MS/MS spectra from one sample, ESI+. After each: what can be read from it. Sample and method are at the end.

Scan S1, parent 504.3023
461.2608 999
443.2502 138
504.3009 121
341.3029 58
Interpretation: Fragment formulas: 461.2608 C21H43NaO7P+, 443.2502 C21H41NaO6P+, 341.3029 C21H41O3+. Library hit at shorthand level: LPE 18:0 | C23H48NO7P | [M+Na]+. Retention 1429 s.

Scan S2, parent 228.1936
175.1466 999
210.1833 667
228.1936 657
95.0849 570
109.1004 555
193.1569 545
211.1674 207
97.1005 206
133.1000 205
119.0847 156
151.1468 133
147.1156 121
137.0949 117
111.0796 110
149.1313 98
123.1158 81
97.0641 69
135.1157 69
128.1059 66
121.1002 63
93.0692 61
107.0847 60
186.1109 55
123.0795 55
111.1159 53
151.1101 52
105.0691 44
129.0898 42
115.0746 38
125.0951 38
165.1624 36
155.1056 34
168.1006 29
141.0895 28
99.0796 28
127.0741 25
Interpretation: Fragment formulas: 210.1833 C13H24NO+, 175.1466 C13H19+. The ion is C13H26NO2+. (p = 1.00). Retention 1549 s.

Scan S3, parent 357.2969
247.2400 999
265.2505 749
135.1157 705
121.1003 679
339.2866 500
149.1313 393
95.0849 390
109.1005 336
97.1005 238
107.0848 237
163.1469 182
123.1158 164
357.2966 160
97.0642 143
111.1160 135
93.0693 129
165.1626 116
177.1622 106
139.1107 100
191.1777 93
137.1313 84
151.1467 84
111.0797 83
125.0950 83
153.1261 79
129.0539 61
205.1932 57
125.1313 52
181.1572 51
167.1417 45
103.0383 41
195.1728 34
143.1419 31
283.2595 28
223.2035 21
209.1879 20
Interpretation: Lipid MG 18:1 (C21H40O4, [M+H]+), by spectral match. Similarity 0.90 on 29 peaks. Retention 1521 s.

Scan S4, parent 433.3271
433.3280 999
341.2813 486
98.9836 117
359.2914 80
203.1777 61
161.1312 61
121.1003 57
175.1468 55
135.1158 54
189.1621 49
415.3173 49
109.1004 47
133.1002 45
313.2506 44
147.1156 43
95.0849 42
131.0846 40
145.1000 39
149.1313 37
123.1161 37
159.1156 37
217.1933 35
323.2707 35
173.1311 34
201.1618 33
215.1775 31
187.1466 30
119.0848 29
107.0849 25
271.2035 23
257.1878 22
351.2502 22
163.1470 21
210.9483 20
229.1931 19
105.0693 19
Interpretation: Fragments: 359.2914 C24H39O2+, 341.2813 C24H37O+, 203.1777 C15H23+, 175.1468 C13H19+, 161.1312 C12H17+, 121.1003 C9H13+. The ion is C27H45O4+. (p = 1.00). Retention 1533 s.

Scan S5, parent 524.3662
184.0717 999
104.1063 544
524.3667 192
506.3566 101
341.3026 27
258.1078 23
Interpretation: Lipid: LPC 18:0 (C26H54NO7P, [M+H]+). Retention 1520 s.

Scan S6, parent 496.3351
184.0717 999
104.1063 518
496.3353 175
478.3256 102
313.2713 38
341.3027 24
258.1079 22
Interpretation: Fragments: 478.3256 C24H49NO6P+, 184.0717 C5H15NO4P+, 104.1063 C5H14NO+. LPC 16:0, C24H50NO7P, [M+H]+; lysophosphatidylcholine by its class-specific fragments. Retention 1433 s.

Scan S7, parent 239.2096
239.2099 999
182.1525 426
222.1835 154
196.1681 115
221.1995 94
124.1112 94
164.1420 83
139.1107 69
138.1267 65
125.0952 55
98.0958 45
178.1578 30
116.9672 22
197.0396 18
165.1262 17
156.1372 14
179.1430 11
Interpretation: Likely formula C14H26N2O ([M+H]+, ion C14H27N2O+). (p = 0.72). Retention 1554 s.

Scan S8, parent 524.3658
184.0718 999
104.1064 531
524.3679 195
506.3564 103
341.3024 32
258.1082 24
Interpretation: [M+H]+ of LPC 18:0, C26H54NO7P (rule-based lipid annotation). Retention 1585 s.

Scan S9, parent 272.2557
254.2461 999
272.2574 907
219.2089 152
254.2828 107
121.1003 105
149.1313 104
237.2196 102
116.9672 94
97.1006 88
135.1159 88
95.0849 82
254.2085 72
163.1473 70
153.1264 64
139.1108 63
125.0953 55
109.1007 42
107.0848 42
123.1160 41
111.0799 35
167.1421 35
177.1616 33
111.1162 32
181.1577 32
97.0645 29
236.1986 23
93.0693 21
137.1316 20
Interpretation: Main product ions: 254.2461 C16H32NO+, 219.2089 C16H27+. Likely formula C16H33NO2 ([M+H]+, ion C16H34NO2+). (p = 0.82). Retention 1452 s.
Ranked candidates for C16H33NO2 [M+H]+: 16-aminohexadecanoic acid, NCCCCCCCCCCCCCCCC(=O)O: 24%; none of these: 76%

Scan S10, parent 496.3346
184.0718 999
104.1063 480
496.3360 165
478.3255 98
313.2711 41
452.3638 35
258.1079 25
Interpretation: Lipid: LPC 16:0 (C24H50NO7P, [M+H]+). The spectrum gives chain length, not branching or attachment site. Retention 1501 s.

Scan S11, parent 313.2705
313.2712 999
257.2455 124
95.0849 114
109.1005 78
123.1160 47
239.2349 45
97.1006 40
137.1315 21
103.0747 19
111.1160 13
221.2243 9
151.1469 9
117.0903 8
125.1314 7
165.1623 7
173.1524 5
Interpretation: Main product ions: 257.2455 C16H33O2+, 109.1005 C8H13+, 95.0849 C7H11+. The ion is C19H37O3+. (p = 1.00). Retention 1449 s.

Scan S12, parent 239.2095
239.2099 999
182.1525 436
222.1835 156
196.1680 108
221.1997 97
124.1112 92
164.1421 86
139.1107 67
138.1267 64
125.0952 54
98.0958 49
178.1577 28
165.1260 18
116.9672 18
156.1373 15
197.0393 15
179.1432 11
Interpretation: Likely formula C14H26N2O ([M+H]+, ion C14H27N2O+). (p = 0.72). Retention 1474 s.

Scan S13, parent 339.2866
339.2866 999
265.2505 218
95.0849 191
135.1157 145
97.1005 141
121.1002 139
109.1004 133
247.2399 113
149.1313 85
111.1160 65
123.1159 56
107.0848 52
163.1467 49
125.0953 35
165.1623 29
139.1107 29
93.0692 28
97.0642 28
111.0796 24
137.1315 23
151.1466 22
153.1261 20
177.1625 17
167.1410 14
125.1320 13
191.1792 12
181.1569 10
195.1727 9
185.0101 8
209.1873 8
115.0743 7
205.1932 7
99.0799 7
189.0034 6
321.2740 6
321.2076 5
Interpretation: Fragment formulas: 265.2505 C18H33O+, 135.1157 C10H15+, 95.0849 C7H11+. The ion is C21H39O3+. (p = 1.00). Retention 1522 s.

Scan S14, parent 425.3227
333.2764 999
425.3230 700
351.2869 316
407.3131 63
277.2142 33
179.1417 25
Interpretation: Likely formula C25H44O5 ([M+H]+, ion C25H45O5+). Class: Fatty Acyls. (p = 0.97). Retention 1523 s.
Ranked candidates for C25H44O5 [M+H]+: CCCCCc1oc(CCCCCCCCCCC(=O)OCC(O)CO)c(C)c1C (in silico): 16%; CCCCCc1oc(CCCCCCCCCCC(=O)OC(CO)CO)c(C)c1C (in silico): 5%; none of these: 79%

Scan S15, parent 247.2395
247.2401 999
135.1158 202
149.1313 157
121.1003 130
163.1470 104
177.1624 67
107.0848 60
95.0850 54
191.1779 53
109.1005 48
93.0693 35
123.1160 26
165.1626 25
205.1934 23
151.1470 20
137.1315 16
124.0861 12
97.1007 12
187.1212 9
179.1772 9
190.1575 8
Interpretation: The ion is C18H31+. (p = 1.00). Retention 1445 s.

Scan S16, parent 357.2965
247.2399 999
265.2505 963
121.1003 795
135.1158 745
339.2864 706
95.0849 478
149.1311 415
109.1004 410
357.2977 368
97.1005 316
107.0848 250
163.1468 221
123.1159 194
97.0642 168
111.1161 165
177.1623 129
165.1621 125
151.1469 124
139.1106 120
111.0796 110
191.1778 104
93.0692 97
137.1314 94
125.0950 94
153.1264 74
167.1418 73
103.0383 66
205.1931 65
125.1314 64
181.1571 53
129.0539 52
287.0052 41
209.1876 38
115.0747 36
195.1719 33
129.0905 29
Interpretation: Assigned ions: 265.2505 C18H33O+, 247.2399 C18H31+, 121.1003 C9H13+. MG 18:1, C21H40O4, [M+H]+ (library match). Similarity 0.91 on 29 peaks. Retention 1456 s.

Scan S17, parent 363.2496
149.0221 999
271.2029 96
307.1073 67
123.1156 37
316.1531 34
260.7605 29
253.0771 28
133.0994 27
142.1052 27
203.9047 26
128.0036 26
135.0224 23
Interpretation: Likely formula C22H34O4 ([M+H]+, ion C22H35O4+). (p = 0.95). Retention 1546 s.
Ranked candidates for C22H34O4 [M+H]+: Diheptyl phthalate, CCCCCCCOC(=O)c1ccccc1C(=O)OCCCCCCC: 9%; 2-tetradecoxycarbonylbenzoic acid, CCCCCCCCCCCCCCOC(=O)c1ccccc1C(=O)O: 5%; Diisoheptyl phthalate, CC(C)CCCCOC(=O)c1ccccc1C(=O)OCCCCC(C)C: 4%; none of these: 82%

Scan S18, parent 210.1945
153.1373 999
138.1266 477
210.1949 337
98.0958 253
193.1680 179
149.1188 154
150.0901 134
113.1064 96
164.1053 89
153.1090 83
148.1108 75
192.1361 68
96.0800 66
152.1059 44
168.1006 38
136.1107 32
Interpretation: Assigned ions: 193.1680 C12H21N2+, 153.1373 C9H17N2+, 138.1266 C9H16N+, 113.1064 C6H13N2+, 98.0958 C6H12N+, 96.0800 C6H10N+. Likely formula C12H23N3 ([M+H]+, ion C12H24N3+). (p = 0.85). Retention 1563 s.

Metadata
Organism: Mus musculus
Study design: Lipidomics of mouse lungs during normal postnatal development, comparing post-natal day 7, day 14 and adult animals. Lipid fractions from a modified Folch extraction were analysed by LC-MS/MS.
Strain: C57BL/6J
Method: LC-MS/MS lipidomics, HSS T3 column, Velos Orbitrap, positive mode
Material: lung
Title: Lipidomics reveals dramatic lipid compositional changes in the maturing postnatal lung
